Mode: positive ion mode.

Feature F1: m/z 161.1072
strong (>30%): 144.0800 [C10H10N+ (loss of NH3)]
medium (5-30%): 116.0502 [C8H6N+ (loss of C2H7N)] 128.0512 144.0468 145.0801 161.1058 [precursor]
weak (<5%): 115.0547 116.0330 116.0746 117.0534 129.0899 134.0608 135.0600 139.0392 141.9610 145.0507 146.0832 156.0846
Which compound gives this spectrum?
C10H13N2+; most likely C10H12N2 as [M+H]+. No structure assigned. Class: Indoles and derivatives. (p = 0.93). Eluted at 102 s.
Ranked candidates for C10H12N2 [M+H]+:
0.07 Anatabine, C1=CCC(c2cccnc2)NC1
0.04 Tryptamine, NCCc1c[nH]c2ccccc12
0.89 none of these

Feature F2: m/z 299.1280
strong (>30%): 263.1102 281.1161 [C18H17O3+ (loss of H2O)]
medium (5-30%): 95.0499 [C6H7O+] 133.0641 [C9H9O+ (loss of C9H10O3)] 145.0645 [C10H9O+ (loss of C8H10O3)] 156.0698 161.0592 [C10H9O2+ (loss of C8H10O2)] 175.0994 179.0684 187.0499 187.0750 [C12H11O2+ (loss of C6H8O2)] 205.0772 209.0967 [C15H13O+ (loss of C3H6O3)] 281.0853 282.1197 297.1435 297.1942 299.1300 [precursor]
Best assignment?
The ion is C18H19O4+. (p = 1.00). Eluted at 169 s.

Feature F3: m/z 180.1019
strong (>30%): 120.0815 [C8H10N+ (loss of C2H4O2)] 180.1028 [precursor]
medium (5-30%): 121.0678 159.1091
weak (<5%): 80.0490 83.0599 108.9839 110.0619 120.0579 128.1047 133.0791 147.0903 148.1123 151.0430 152.0709 156.1090 160.0424 170.1185
Which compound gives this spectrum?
C10H14NO2+; most likely C10H13NO2 as [M+H]+. No structure assigned. (p = 0.96). Eluted at 103 s.
Ranked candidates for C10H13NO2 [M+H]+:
0.39 Methyl l-phenylalaninate, COC(=O)C(N)Cc1ccccc1
0.61 none of these

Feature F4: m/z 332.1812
strong (>30%): 86.0963 [C5H12N+] 116.0702 [C5H10NO2+] 129.1015 [C6H13N2O+] 130.0870 [C6H12NO2+] 132.1022 [C6H14NO2+] 173.0931 175.1094 [C10H13N3+•] 187.1079 [C8H15N2O3+ (loss of C6H11NO3)] 201.0859 [C8H13N2O4+ (loss of C6H13NO2)] 203.1024 [C8H15N2O4+ (loss of C6H11NO2)] 217.1168 229.1541 [C11H21N2O3+ (loss of C3H5NO3)] 330.2012 332.1806 [precursor]
medium (5-30%): 84.0830 214.1181 [C9H16N3O3+ (loss of C5H10O3)] 215.1033 [C9H15N2O4+ (loss of C5H11NO2)] 233.1516 [C13H19N3O+•]
What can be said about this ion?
C14H26N3O6+; most likely C14H25N3O6 as [M+H]+. No structure assigned. (p = 0.96). Eluted at 97 s.

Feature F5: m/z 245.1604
strong (>30%): 114.0664 [C4H8N3O+ (loss of C6H13NO2)] 245.1602 [precursor]
medium (5-30%): 84.0821 86.0968 [C5H12N+ (loss of C5H9N3O3)] 182.1308 201.1222 [C9H17N2O3+ (loss of CH4N2)]
weak (<5%): 115.0684 125.0623 129.1015 [C6H13N2O+ (loss of C4H8N2O2)] 130.0863 [C6H12NO2+ (loss of C4H9N3O)] 132.0984 141.1025 [C7H13N2O+ (loss of C3H8N2O2)] 147.1121 [C6H15N2O2+ (loss of C4H6N2O)] 159.0881 [C5H11N4O2+ (loss of C5H10O)] 203.1390 [C9H19N2O3+ (loss of CH2N2)] 227.1422 228.1315 229.1343
Which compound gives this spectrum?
C10H21N4O3+; most likely C10H20N4O3 as [M+H]+. No structure assigned. Class: Carboxylic acids and derivatives. (p = 0.93). Eluted at 98 s.
Ranked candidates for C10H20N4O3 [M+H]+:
0.07 CCC(C)C(NC(=O)CN(C)C(=N)N)C(=O)O
0.05 CC(C)CC(NC(=O)CN(C)C(=N)N)C(=O)O
0.88 none of these

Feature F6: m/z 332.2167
strong (>30%): 173.1281 [C8H17N2O2+ (loss of C7H13NO3)] 201.1224 [C9H17N2O3+ (loss of C6H13NO2)]
medium (5-30%): 86.0970 [C5H12N+] 120.0793 128.1074 [C7H14NO+] 129.1031 130.0857 [C6H12NO2+] 132.1014 [C6H14NO2+] 136.0750 [C8H10NO+ (loss of C7H20N2O4)] 156.0760 [C6H10N3O2+ (loss of C9H20O3)] 174.1300 187.1430 [C9H19N2O2+ (loss of C6H11NO3)] 202.1259 215.1376 237.1223 [C12H17N2O3+ (loss of C3H13NO2)] 253.1292 330.2017 332.2164 [precursor]
What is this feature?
C15H30N3O5+; most likely C15H29N3O5 as [M+H]+. No structure assigned. Class: Carboxylic acids and derivatives. (p = 0.94). Eluted at 110 s.
Ranked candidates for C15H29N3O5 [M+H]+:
0.23 Ser-Leu-Leu, CC(C)CC(NC(=O)C(CC(C)C)NC(=O)C(N)CO)C(=O)O
0.09 Ser-Leu-Ile, CCC(C)C(NC(=O)C(CC(C)C)NC(=O)C(N)CO)C(=O)O
0.07 Ser-Ile-Leu, CCC(C)C(NC(=O)C(N)CO)C(=O)NC(CC(C)C)C(=O)O
0.05 Ser-Ile-Ile, CCC(C)C(NC(=O)C(NC(=O)C(N)CO)C(C)CC)C(=O)O
0.56 none of these

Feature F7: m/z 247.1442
strong (>30%): 120.0815 [C8H10N+ (loss of C6H9NO2)] 247.1437 [precursor]
medium (5-30%): 174.1303 219.1233 219.1493 [C13H19N2O+ (loss of CO)]
weak (<5%): 91.0541 [C7H7+ (loss of C7H12N2O2)] 103.0554 113.0388 [C9H5+ (loss of C5H14N2O2)] 126.0777 133.0971 [C5H13N2O2+ (loss of C9H6)] 155.9017 194.1177 [C11H16NO2+ (loss of C3H3N)] 202.1192 216.0860 217.9047 219.1739 232.0755 237.1492
What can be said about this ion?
The ion is C14H19N2O2+. Class: Carboxylic acids and derivatives. (p = 0.96). Eluted at 172 s.

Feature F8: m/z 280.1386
strong (>30%): 262.1275 [C11H20NO6+ (loss of H2O)] 280.1382 [precursor]
medium (5-30%): 84.0809 [C5H10N+ (loss of C6H12O7)] 118.0860 [C5H12NO2+ (loss of C6H10O5)] 130.0861 [C6H12NO2+ (loss of C5H10O5)] 132.1014 [C6H14NO2+ (loss of C5H8O5)] 196.0985 244.1169 [C11H18NO5+ (loss of 2 H2O)] 262.0918 263.1281
weak (<5%): 100.0764 [C5H10NO+ (loss of C6H12O6)] 136.0777 142.0859 [C7H12NO2+ (loss of C4H10O5)] 148.0565 150.0597 172.0930 175.1235 264.0909
Which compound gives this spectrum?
C11H22NO7+; most likely C11H21NO7 as [M+H]+. No structure assigned. Class: Carboxylic acids and derivatives. (p = 0.93). Eluted at 20 s.
Ranked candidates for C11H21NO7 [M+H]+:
0.22 N-(1-Deoxy-1-fructosyl)valine, CC(C)C(NCC1(O)OC(CO)C(O)C1O)C(=O)O
0.12 CC(C)C(NCC(=O)C(O)C(O)C(O)CO)C(=O)O
0.09 N-(1-deoxy-fructopyranos-1-yl)-valine betaine, CC(C)C(NCC1(O)OCC(O)C(O)C1O)C(=O)O
0.07 CC(C)C(NC(C=O)C(O)C(O)C(O)CO)C(=O)O
0.50 none of these

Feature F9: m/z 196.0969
strong (>30%): 150.0907 [C9H12NO+ (loss of CH2O2)]
medium (5-30%): 151.0953 168.1016 [C9H14NO2+ (loss of CO)] 196.0966 [precursor]
weak (<5%): 106.0641 122.0966 178.0887
Annotation?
C10H14NO3+; most likely C10H13NO3 as [M+H]+. No structure assigned. (p = 0.85). Eluted at 170 s.

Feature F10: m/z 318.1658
strong (>30%): 86.0965 [C5H12N+]
medium (5-30%): 130.0858 [C6H12NO2+ (loss of C7H12N2O4)] 132.1013 [C6H14NO2+ (loss of C7H10N2O4)] 143.1178 [C7H15N2O+ (loss of C6H9NO5)] 147.1129 [C6H15N2O2+ (loss of C7H9NO4)] 148.0598 [C5H10NO4+ (loss of C8H14N2O2)] 171.1118 [C8H15N2O2+ (loss of C5H9NO4)] 185.1678 200.1387 [C9H18N3O2+ (loss of C4H6O4)] 201.1224 [C9H17N2O3+ (loss of C4H7NO3)] 213.1610 217.1183 [C9H17N2O4+ (loss of C4H7NO2)] 228.1338 [C10H18N3O3+ (loss of C3H6O3)] 245.0767 [C9H13N2O6+ (loss of C4H11N)] 300.1539 316.1213 316.1629 316.1802
Annotation?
C13H24N3O6+; most likely C13H23N3O6 as [M+H]+. No structure assigned. (p = 0.99). Eluted at 85 s.
Ranked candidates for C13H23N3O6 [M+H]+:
0.07 Leu-Gly-Glu, CC(C)CC(N)C(=O)NCC(=O)NC(CCC(=O)O)C(=O)O
0.04 Ile-Gly-Glu, CCC(C)C(N)C(=O)NCC(=O)NC(CCC(=O)O)C(=O)O
0.89 none of these

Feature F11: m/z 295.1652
strong (>30%): 86.0968 [C5H12N+] 136.0748 [C8H10NO+ (loss of C7H13NO3)] 295.1658 [precursor]
medium (5-30%): 120.0804 [C8H10N+ (loss of C7H13NO4)] 129.1007 166.0860 [C9H12NO2+ (loss of C6H11NO2)] 177.1015 [C10H13N2O+ (loss of C5H10O3)] 182.0831 [C12H10N2+•] 195.1145 293.1579
weak (<5%): 87.0982 116.0709 [C5H10NO2+ (loss of C10H13NO2)] 130.0829 137.0798 147.0443 [C9H7O2+ (loss of C6H16N2O2)] 165.0576 191.1194 277.1184
Annotation?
[M+H]+ of C15H22N2O4: H-Leu-Tyr-OH, CC(C)CC(N)C(=O)NC(Cc1ccc(O)cc1)C(=O)O, or an isomer much like it. Class: Carboxylic acids and derivatives. (p = 0.92). Eluted at 99 s.
Ranked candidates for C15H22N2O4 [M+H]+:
0.44 H-Leu-Tyr-OH, CC(C)CC(N)C(=O)NC(Cc1ccc(O)cc1)C(=O)O
0.07 Ile-Tyr, CCC(C)C(N)C(=O)NC(Cc1ccc(O)cc1)C(=O)O
0.49 none of these

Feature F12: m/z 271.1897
strong (>30%): 223.1678 235.1683 [C15H23O2+ (loss of 2 H2O)] 253.1791 [C15H25O3+ (loss of H2O)]
medium (5-30%): 95.0849 [C7H11+ (loss of C8H16O4)] 119.0850 [C9H11+ (loss of C6H16O4)] 121.0997 133.1010 [C10H13+ (loss of C5H14O4)] 135.1166 [C10H15+ (loss of C5H12O4)] 163.1465 173.1328 [C13H17+ (loss of C2H10O4)] 175.1492 189.1644 [C14H21+ (loss of CH6O4)] 191.0695 217.1601 224.1702 236.1693 244.1020 254.1819
Annotation?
The ion is C15H27O4+. Another ion of the same compound would help confirm this. (p = 0.93). Eluted at 133 s.

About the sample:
Organism: Mus musculus
Instrument: maXis
Study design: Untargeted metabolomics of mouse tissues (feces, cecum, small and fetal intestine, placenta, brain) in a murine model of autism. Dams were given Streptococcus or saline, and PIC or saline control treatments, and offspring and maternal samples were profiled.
Run details: treatment: saline control; material: cecum
Project: CalTech murine model autism study
